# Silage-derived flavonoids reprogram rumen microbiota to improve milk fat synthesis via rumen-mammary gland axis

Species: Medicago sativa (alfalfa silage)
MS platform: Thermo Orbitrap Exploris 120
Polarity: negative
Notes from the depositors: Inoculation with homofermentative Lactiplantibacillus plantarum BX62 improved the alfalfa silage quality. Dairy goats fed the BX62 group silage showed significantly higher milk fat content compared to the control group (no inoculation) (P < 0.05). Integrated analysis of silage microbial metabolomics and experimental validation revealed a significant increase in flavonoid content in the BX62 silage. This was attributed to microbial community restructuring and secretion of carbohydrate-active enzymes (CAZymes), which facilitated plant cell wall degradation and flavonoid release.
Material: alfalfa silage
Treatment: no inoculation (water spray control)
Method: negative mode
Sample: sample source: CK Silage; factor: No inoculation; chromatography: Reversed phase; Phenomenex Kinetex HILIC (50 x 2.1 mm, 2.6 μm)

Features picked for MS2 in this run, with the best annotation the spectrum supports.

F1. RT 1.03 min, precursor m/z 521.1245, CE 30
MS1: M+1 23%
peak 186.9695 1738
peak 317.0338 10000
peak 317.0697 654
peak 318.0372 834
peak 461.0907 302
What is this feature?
Not annotated.

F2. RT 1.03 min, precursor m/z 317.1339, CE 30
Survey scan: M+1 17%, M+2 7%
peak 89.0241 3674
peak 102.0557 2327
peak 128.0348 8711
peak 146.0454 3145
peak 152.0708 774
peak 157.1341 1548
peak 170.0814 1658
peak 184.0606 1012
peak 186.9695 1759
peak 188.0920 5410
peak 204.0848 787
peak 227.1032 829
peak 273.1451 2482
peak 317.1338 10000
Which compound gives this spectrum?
C13H21N2O7-; most likely C13H22N2O7 as [M-H]-. No structure assigned.
Peak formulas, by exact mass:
- 89.0241: C3H5O3-
- 102.0557: C4H8NO2-
- 128.0348: C5H6NO3-
- 146.0454: C5H8NO4-
- 152.0708: C8H10NO2-
- 157.1341: C8H17N2O-
- 170.0814: C8H12NO3-
- 184.0606: C8H10NO4-
- 188.0920: C8H14NO4-
- 227.1032: C10H15N2O4-
- 273.1451: C12H21N2O5-
- 317.1338: C13H21N2O7- (precursor)
Structure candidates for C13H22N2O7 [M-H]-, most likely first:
- CC(O)C(=O)NC(C(=O)NC(CCC(=O)O)C(=O)O)C(C)C (in silico): 0.18
- none of these: 0.82

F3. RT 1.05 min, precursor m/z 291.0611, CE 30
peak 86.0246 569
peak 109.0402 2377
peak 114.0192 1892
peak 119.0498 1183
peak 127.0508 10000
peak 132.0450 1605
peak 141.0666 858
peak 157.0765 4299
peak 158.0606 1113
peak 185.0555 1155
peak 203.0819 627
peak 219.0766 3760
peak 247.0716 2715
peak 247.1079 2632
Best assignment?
C13H11N2O6-; most likely C13H12N2O6 as [M-H]-. No structure assigned.
Peak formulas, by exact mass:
- 86.0246: C3H4NO2-
- 109.0402: C5H5N2O-
- 114.0192: C4H4NO3-
- 119.0498: C8H7O-
- 127.0508: C5H7N2O2-
- 132.0450: C8H6NO-
- 157.0765: C10H9N2-
- 158.0606: C10H8NO-
- 203.0819: C11H11N2O2-
- 219.0766: C11H11N2O3-
- 247.0716: C12H11N2O4-

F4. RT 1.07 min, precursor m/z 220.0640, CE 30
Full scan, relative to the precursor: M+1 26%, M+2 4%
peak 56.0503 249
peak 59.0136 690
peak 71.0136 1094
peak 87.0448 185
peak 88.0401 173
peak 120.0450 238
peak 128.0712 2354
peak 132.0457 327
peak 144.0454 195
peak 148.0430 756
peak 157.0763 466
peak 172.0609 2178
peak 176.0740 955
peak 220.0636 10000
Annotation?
Unknown.

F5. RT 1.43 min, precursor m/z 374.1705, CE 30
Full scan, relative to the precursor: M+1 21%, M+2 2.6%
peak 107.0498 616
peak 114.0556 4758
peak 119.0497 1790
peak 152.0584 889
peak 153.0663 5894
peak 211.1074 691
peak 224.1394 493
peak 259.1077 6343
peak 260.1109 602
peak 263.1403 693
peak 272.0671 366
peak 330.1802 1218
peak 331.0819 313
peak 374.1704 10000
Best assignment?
Composition C19H24N3O5-; not identified further. Likely class: Polypeptides.
Peak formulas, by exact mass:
- 107.0498: C7H7O-
- 114.0556: C5H8NO2-
- 119.0497: C8H7O-
- 152.0584: C7H8N2O2-•
- 153.0663: C7H9N2O2-
- 211.1074: C10H15N2O3-
- 224.1394: C11H18N3O2-
- 259.1077: C14H15N2O3-
- 272.0671: C13H10N3O4-
- 330.1802: C18H24N3O3-
- 374.1704: C19H24N3O5- (precursor)

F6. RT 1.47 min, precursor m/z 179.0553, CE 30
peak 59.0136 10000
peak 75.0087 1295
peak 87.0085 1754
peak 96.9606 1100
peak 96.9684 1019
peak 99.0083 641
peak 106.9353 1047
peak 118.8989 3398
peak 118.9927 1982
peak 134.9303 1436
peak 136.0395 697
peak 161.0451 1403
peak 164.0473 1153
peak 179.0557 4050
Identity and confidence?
Composition C6H11O6-; not identified further.
Peak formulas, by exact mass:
- 59.0136: C2H3O2-
- 75.0087: C2H3O3-
- 87.0085: C3H3O3-
- 99.0083: C4H3O3-
- 161.0451: C6H9O5-
- 179.0557: C6H11O6- (precursor)

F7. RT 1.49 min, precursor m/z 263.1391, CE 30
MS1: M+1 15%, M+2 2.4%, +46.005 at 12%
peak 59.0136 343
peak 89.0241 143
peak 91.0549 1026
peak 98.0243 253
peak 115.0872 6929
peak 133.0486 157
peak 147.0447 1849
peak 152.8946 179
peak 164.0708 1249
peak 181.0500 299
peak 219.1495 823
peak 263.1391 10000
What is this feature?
[M-H]- of Valylphenylalanine (C14H20N2O3); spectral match. CC(C)C(N)C(=O)NC(Cc1ccccc1)C(=O)O. Class: Organic acids and derivatives > Carboxylic acids and derivatives.
Peak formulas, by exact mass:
- 91.0549: C7H7- (*Cc1ccccc1)
- 115.0872: C5H11N2O- (*NC(=O)C(N)C(C)C)
- 147.0447: C9H7O2- (*C(Cc1ccccc1)C(=O)O)
- 164.0708: C9H10NO2- (*NC(Cc1ccccc1)C(=O)O)
- 219.1495: C13H19N2O-
- 263.1391: C14H19N2O3- (precursor)

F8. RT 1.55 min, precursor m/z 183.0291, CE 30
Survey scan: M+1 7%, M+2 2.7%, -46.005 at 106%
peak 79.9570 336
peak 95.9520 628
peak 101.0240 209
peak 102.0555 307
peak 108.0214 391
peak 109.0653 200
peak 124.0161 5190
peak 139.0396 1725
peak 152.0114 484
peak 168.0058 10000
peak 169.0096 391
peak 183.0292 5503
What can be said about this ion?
Composition C8H7O5-; not identified further.
Peak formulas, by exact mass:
- 124.0161: C6H4O3-•
- 139.0396: C7H7O3-
- 168.0058: C7H4O5-•
- 183.0292: C8H7O5- (precursor)

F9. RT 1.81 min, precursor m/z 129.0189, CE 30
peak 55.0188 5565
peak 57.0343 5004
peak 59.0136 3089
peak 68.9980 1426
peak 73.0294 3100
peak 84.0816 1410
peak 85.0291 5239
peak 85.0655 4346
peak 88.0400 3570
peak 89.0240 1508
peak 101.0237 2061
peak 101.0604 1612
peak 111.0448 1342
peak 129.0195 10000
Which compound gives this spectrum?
Composition C5H5O4-; not identified further.
Peak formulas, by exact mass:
- 55.0188: C3H3O-
- 57.0343: C3H5O-
- 59.0136: C2H3O2-
- 68.9980: C3HO2-
- 73.0294: C3H5O2-
- 85.0291: C4H5O2-
- 101.0237: C4H5O3-
- 129.0195: C5H5O4- (precursor)

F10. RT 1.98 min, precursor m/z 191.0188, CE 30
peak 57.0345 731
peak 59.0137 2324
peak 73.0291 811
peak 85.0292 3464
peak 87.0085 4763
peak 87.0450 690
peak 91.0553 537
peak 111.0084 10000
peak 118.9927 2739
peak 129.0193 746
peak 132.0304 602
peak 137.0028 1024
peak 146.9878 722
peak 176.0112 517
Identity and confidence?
Tentative: Citric acid (C6H8O7, [M-H]-), O=C(O)CC(O)(CC(=O)O)C(=O)O, or a close isomer.
Peak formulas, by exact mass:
- 57.0345: C3H5O-
- 85.0292: C4H5O2-
- 87.0085: C3H3O3-
- 111.0084: C5H3O3-
- 129.0193: C5H5O4-

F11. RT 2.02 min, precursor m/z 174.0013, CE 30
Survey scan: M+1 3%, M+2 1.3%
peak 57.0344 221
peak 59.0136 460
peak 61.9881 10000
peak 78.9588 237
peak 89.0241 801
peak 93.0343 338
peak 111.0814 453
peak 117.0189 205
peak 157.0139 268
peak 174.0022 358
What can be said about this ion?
Not annotated.

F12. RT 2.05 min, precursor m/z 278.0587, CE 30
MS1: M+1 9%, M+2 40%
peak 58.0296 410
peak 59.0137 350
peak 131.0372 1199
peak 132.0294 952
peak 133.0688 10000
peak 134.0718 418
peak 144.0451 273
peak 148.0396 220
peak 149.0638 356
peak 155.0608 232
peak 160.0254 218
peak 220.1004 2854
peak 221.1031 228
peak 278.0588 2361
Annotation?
No confident match or formula.

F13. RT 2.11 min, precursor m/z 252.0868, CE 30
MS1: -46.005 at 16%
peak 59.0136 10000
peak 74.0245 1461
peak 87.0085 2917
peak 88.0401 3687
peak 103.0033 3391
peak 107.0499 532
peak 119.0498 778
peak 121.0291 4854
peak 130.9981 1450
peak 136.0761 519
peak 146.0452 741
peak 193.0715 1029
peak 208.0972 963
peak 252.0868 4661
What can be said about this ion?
Unknown.

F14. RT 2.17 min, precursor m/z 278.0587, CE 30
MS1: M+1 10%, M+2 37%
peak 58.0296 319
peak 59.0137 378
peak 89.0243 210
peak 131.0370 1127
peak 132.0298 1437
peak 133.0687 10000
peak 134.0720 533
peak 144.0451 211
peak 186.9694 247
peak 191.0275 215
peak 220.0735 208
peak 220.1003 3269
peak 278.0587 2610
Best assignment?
No annotation.

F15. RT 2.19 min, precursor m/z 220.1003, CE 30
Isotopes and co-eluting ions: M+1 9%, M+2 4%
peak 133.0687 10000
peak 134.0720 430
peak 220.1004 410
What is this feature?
C9H18NO3S-; most likely C9H19NO3S as [M-H]-. No structure assigned. Likely class: Carboxylic acids and derivatives.
Peak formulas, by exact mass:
- 133.0687: C6H13OS-
- 220.1004: C9H18NO3S- (precursor)
Structure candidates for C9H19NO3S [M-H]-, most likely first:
- 3-sulfanylhexan-1-ol-cysteine, CCCC(CCO)SCC(N)C(=O)O: 0.10
- CC(C)C(CCO)SCC(N)C(=O)O: 0.07
- none of these: 0.83

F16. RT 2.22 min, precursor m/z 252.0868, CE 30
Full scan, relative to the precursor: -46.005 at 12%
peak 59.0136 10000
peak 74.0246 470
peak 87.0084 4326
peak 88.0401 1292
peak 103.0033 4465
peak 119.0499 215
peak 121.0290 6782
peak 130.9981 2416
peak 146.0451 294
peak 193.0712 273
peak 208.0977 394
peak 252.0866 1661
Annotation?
Not annotated.

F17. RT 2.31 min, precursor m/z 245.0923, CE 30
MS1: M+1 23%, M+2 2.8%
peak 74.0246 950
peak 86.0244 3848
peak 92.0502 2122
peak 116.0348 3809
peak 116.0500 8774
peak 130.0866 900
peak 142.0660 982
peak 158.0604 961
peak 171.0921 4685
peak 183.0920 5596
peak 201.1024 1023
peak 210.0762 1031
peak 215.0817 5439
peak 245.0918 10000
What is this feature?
C13H13N2O3-; most likely C13H14N2O3 as [M-H]-. No structure assigned.
Peak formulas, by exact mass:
- 74.0246: C2H4NO2-
- 86.0244: C3H4NO2-
- 92.0502: C6H6N-
- 116.0348: C4H6NO3-
- 116.0500: C8H6N-
- 142.0660: C10H8N-
- 158.0604: C10H8NO-
- 171.0921: C11H11N2-
- 183.0920: C12H11N2-
- 201.1024: C12H13N2O-
- 215.0817: C12H11N2O2-
- 245.0918: C13H13N2O3- (precursor)
Structure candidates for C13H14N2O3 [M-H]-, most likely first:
- O=C(O)C1Cc2c([nH]c3ccccc23)C(CO)N1: 0.38
- O=C(O)C(Cc1c[nH]c2ccccc12)N=CCO: 0.06
- none of these: 0.56

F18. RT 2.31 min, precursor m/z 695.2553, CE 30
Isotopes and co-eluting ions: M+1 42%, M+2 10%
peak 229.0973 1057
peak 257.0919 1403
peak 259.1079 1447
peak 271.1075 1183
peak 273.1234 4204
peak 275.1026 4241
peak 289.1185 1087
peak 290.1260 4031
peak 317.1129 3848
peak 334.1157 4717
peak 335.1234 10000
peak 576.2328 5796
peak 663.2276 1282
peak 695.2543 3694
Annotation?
No confident match or formula.

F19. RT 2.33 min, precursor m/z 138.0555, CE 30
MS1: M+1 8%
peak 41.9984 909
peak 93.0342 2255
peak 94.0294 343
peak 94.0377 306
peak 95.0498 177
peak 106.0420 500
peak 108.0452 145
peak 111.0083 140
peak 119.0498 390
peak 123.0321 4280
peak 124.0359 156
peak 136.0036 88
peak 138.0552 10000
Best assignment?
Composition C7H8NO2-; not identified further.
Peak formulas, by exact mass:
- 41.9984: CNO-
- 93.0342: C6H5O-
- 94.0294: C5H4NO-
- 95.0498: C6H7O-
- 123.0321: C6H5NO2-•
- 138.0552: C7H8NO2- (precursor)

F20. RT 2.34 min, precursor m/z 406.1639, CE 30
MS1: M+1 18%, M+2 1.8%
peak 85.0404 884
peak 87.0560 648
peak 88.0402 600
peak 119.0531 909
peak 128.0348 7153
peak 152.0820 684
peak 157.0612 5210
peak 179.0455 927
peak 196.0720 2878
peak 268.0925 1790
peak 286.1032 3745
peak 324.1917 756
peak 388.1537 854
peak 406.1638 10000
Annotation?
C16H28N3O7S-; most likely C16H29N3O7S as [M-H]-. No structure assigned.
Peak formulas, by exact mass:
- 85.0404: C3H5N2O-
- 87.0560: C3H7N2O-
- 88.0402: C3H6NO2-
- 119.0531: C5H11OS-
- 128.0348: C5H6NO3-
- 152.0820: C7H10N3O-
- 157.0612: C6H9N2O3-
- 179.0455: C8H7N2O3-
- 196.0720: C8H10N3O3-
- 268.0925: C11H14N3O5-
- 286.1032: C11H16N3O6-
- 324.1917: C16H26N3O4-
- 388.1537: C16H26N3O6S-
- 406.1638: C16H28N3O7S- (precursor)

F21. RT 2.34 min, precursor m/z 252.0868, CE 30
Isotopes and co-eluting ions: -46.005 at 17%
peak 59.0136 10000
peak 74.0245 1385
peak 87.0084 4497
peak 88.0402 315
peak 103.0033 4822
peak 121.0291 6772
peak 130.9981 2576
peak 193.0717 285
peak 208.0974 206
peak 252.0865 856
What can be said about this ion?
No confident match or formula.

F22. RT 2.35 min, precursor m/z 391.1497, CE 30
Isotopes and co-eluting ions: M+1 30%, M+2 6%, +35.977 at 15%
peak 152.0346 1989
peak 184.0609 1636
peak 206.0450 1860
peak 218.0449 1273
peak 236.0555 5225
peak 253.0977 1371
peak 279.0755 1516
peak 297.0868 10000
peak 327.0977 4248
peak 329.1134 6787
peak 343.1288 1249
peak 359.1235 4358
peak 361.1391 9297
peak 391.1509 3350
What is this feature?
C19H23N2O7-; most likely C19H24N2O7 as [M-H]-. No structure assigned.
Peak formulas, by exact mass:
- 152.0346: C7H6NO3-
- 184.0609: C8H10NO4-
- 206.0450: C10H8NO4-
- 218.0449: C11H8NO4-
- 236.0555: C11H10NO5-
- 253.0977: C15H13N2O2-
- 279.0755: C16H11N2O3-
- 297.0868: C16H13N2O4-
- 327.0977: C17H15N2O5-
- 329.1134: C17H17N2O5-
- 343.1288: C18H19N2O5-
- 359.1235: C18H19N2O6-
- 361.1391: C18H21N2O6-
- 391.1509: C19H23N2O7- (precursor)

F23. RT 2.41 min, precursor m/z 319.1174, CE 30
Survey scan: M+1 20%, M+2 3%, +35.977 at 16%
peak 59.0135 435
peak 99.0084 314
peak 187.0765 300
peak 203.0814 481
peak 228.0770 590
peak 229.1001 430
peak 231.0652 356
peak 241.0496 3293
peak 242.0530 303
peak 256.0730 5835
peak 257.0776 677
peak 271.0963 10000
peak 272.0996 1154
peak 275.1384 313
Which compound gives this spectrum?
C17H19O6-; most likely C17H20O6 as [M-H]-. No structure assigned. Likely class: Stilbenes.
Peak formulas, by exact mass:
- 59.0135: C2H3O2-
- 241.0496: C14H9O4-
- 256.0730: C15H12O4-•
- 271.0963: C16H15O4-
Structure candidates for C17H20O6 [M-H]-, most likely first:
- 1,2-bis(3-methoxy-4-oxidanyl-phenyl)propane-1,3-diol, COc1cc(C(O)C(CO)c2ccc(O)c(OC)c2)ccc1O: 0.46
- 2,2-bis(4-hydroxy-3-methoxyphenyl)propane-1,3-diol, COc1cc(C(CO)(CO)c2ccc(O)c(OC)c2)ccc1O: 0.05
- guaiacylglycerol-beta-guaiacyl ether, COc1cc(C(O)C(CO)Oc2ccccc2OC)ccc1O: 0.04
- COc1cc(C(CO)C(O)c2ccc(O)c(CO)c2)ccc1O: 0.04
- none of these: 0.41

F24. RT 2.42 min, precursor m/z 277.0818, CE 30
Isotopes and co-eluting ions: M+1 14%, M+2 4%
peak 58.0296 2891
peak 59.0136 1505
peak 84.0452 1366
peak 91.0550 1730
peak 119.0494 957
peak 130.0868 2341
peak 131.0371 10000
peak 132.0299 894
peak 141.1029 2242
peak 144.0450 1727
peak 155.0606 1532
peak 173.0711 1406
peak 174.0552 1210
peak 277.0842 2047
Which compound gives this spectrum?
C13H13N2O5-; most likely C13H14N2O5 as [M-H]-. No structure assigned.
Peak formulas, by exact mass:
- 58.0296: C2H4NO-
- 59.0136: C2H3O2-
- 84.0452: C4H6NO-
- 91.0550: C7H7-
- 119.0494: C8H7O-
- 131.0371: C8H5NO-•
- 132.0299: C4H6NO4-
- 144.0450: C9H6NO-
- 155.0606: C10H7N2-
- 173.0711: C10H9N2O-
- 174.0552: C10H8NO2-
- 277.0842: C13H13N2O5- (precursor)

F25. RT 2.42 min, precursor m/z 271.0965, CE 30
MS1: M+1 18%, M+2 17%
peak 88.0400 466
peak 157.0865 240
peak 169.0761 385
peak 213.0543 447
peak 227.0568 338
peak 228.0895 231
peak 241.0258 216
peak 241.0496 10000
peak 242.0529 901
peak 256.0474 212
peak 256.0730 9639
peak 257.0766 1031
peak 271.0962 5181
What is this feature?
C16H15O4-; most likely C16H16O4 as [M-H]-. No structure assigned.
Peak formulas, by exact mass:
- 213.0543: C13H9O3-
- 241.0496: C14H9O4-
- 256.0730: C15H12O4-•
- 271.0962: C16H15O4- (precursor)

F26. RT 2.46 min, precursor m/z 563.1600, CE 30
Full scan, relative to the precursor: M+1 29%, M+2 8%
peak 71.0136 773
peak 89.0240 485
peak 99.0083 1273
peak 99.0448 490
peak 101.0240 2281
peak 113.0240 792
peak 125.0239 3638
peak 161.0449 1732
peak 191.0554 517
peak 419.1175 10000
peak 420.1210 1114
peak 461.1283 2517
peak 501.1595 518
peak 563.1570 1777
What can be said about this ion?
Composition C23H31O16-; not identified further.
Peak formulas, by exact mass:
- 71.0136: C3H3O2-
- 89.0240: C3H5O3-
- 99.0083: C4H3O3-
- 99.0448: C5H7O2-
- 101.0240: C4H5O3-
- 113.0240: C5H5O3-
- 125.0239: C6H5O3-
- 161.0449: C6H9O5-
- 191.0554: C7H11O6-
- 419.1175: C17H23O12-
- 461.1283: C19H25O13-
- 501.1595: C22H29O13-
- 563.1570: C23H31O16- (precursor)

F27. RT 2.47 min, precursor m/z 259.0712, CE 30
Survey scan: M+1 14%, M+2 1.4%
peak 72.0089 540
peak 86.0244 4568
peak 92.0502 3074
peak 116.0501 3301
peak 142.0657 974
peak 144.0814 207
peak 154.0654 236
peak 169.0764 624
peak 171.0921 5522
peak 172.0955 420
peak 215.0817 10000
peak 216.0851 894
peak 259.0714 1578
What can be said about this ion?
Composition C13H11N2O4-; not identified further.
Peak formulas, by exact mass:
- 72.0089: C2H2NO2-
- 86.0244: C3H4NO2-
- 92.0502: C6H6N-
- 116.0501: C8H6N-
- 142.0657: C10H8N-
- 169.0764: C11H9N2-
- 171.0921: C11H11N2-
- 215.0817: C12H11N2O2-
- 259.0714: C13H11N2O4- (precursor)

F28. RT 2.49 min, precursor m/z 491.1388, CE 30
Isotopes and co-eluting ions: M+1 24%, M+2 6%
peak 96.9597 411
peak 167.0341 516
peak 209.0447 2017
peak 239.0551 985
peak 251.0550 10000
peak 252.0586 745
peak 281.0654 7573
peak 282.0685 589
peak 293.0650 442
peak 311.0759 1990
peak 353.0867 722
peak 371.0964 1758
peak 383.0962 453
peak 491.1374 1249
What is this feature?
C20H27O14-; most likely C20H28O14 as [M-H]-. No structure assigned. Likely class: Organooxygen compounds.
Peak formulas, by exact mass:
- 167.0341: C8H7O4-
- 209.0447: C10H9O5-
- 239.0551: C11H11O6-
- 251.0550: C12H11O6-
- 281.0654: C13H13O7-
- 293.0650: C14H13O7-
- 311.0759: C14H15O8-
- 353.0867: C16H17O9-
- 371.0964: C16H19O10-
- 383.0962: C17H19O10-
- 491.1374: C20H27O14- (precursor)
Structure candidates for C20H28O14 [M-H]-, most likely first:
- CC(=O)c1c(O)c(C2OC(CO)C(O)C(O)C2O)c(O)c(C2OC(CO)C(O)C(O)C2O)c1O: 0.49
- none of these: 0.51

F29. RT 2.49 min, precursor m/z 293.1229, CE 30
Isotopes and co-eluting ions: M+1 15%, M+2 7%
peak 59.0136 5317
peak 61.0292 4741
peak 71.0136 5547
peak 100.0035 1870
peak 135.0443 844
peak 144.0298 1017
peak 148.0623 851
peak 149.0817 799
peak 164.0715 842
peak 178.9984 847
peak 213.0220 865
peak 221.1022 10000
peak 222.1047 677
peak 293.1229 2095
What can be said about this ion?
Composition C12H21O8-; not identified further.
Peak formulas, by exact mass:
- 59.0136: C2H3O2-
- 61.0292: C2H5O2-
- 71.0136: C3H3O2-
- 135.0443: C8H7O2-
- 149.0817: C6H13O4-
- 221.1022: C9H17O6-
- 293.1229: C12H21O8- (precursor)

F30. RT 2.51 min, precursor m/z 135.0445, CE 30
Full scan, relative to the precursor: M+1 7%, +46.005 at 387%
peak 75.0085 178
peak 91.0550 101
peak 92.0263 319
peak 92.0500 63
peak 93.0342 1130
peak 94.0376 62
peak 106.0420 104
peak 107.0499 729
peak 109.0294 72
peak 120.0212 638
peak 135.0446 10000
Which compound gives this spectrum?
Composition C8H7O2-; not identified further.
Peak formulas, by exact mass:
- 91.0550: C7H7-
- 92.0263: C6H4O-•
- 93.0342: C6H5O-
- 107.0499: C7H7O-
- 109.0294: C6H5O2-
- 120.0212: C7H4O2-•
- 135.0446: C8H7O2- (precursor)

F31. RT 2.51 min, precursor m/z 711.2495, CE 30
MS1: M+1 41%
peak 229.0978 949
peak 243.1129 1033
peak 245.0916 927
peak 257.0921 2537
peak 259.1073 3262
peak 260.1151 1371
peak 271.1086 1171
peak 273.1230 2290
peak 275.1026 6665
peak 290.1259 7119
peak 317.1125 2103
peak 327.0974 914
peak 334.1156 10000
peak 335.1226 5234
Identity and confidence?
Unassigned.

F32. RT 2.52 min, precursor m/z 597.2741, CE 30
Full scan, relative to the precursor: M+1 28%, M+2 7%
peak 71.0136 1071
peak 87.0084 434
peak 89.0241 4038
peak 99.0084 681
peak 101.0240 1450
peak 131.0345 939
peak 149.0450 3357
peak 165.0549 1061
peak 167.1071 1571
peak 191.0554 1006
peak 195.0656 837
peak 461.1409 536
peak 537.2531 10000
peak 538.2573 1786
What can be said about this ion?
C26H45O15-; most likely C24H42O13 as [M+CH3COO]-. No structure assigned.
Peak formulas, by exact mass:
- 71.0136: C3H3O2-
- 87.0084: C3H3O3-
- 89.0241: C3H5O3-
- 99.0084: C4H3O3-
- 101.0240: C4H5O3-
- 131.0345: C5H7O4-
- 149.0450: C5H9O5-
- 165.0549: C9H9O3-
- 167.1071: C10H15O2-
- 191.0554: C7H11O6-
- 195.0656: C10H11O4-
- 537.2531: C24H41O13-

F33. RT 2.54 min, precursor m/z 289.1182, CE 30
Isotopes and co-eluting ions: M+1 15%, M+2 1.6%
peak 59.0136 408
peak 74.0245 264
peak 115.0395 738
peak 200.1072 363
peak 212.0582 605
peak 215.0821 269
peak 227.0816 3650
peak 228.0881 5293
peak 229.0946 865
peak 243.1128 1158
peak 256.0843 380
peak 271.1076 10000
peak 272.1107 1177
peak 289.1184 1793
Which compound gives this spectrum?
Composition C15H17N2O4-; not identified further.
Peak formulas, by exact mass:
- 59.0136: C2H3O2-
- 115.0395: C5H7O3-
- 227.0816: C13H11N2O2-
- 243.1128: C14H15N2O2-
- 271.1076: C15H15N2O3-
- 289.1184: C15H17N2O4- (precursor)
